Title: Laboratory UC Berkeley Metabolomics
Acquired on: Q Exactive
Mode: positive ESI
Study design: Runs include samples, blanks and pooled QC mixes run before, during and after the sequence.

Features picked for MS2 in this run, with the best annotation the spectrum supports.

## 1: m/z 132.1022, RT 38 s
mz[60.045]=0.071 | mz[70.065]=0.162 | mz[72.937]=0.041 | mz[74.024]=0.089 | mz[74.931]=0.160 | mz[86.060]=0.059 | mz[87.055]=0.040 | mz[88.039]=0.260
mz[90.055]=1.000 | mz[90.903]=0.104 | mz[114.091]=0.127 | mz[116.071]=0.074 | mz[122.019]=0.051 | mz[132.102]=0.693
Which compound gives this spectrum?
Ion C6H14NO2+, likely [M+H]+ of C6H13NO2; structure open. Class: Carboxylic acids and derivatives. Estimated probability 1.00.
Annotated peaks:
132.102: precursor
116.071: C5H10NO2+ (loss of CH4)
114.091: C6H12NO+ (loss of H2O)
90.055: C3H8NO2+ (loss of C3H6)
88.039: C3H6NO2+ (loss of C3H8)
86.060: C4H8NO+ (loss of C2H6O)
74.024: C2H4NO2+ (loss of C4H10)
70.065: C4H8N+ (loss of C2H6O2)
60.045: C2H6NO+ (loss of C4H8O)

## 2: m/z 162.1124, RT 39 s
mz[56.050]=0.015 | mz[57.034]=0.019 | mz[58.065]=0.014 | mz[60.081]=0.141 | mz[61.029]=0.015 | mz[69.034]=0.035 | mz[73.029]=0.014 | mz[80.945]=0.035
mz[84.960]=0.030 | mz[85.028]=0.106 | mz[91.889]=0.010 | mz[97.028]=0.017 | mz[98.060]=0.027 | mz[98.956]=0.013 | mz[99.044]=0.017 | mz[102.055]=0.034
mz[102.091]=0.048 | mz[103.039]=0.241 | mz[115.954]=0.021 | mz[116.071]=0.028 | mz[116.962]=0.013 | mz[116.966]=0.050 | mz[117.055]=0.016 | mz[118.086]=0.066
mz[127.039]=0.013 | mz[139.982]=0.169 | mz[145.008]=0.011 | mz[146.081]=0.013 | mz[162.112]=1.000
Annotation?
Ion formula C7H16NO3+; adduct and structure open. Estimated probability 1.00.
Annotated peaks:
162.112: precursor
146.081: C6H12NO3+ (loss of CH4)
118.086: C5H12NO2+ (loss of C2H4O)
117.055: C5H9O3+ (loss of C2H7N)
116.071: C5H10NO2+ (loss of C2H6O)
103.039: C4H7O3+ (loss of C3H9N)
102.091: C5H12NO+ (loss of C2H4O2)
102.055: C4H8NO2+ (loss of C3H8O)
99.044: C5H7O2+ (loss of C2H9NO)
98.060: C5H8NO+ (loss of C2H8O2)
85.028: C4H5O2+ (loss of C3H11NO)
73.029: C3H5O2+ (loss of C4H11NO)
69.034: C4H5O+ (loss of C3H11NO2)
61.029: C2H5O2+ (loss of C5H11NO)
60.081: C3H10N+ (loss of C4H6O3)
58.065: C3H8N+ (loss of C4H8O3)
57.034: C3H5O+ (loss of C4H11NO2)
56.050: C3H6N+ (loss of C4H10O3)

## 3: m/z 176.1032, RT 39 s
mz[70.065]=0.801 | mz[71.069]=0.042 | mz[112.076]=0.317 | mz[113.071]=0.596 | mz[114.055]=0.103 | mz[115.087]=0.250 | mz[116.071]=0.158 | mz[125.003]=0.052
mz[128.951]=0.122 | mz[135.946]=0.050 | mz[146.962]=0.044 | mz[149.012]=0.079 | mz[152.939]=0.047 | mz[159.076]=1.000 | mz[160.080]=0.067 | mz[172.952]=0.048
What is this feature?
Tentative: Citrulline (C6H13N3O3, [M+H]+), N(CCCC(N)C(=O)O)C(N)=O, or a close isomer. Class: Carboxylic acids and derivatives.
Annotated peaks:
159.076: C6H11N2O3+ (loss of NH3)
116.071: C5H10NO2+ (loss of CH4N2O)
115.087: C5H11N2O+ (loss of CH3NO2)
114.055: C5H8NO2+ (loss of CH6N2O)
113.071: C5H9N2O+ (loss of CH5NO2)
70.065: C4H8N+ (loss of C2H6N2O3)
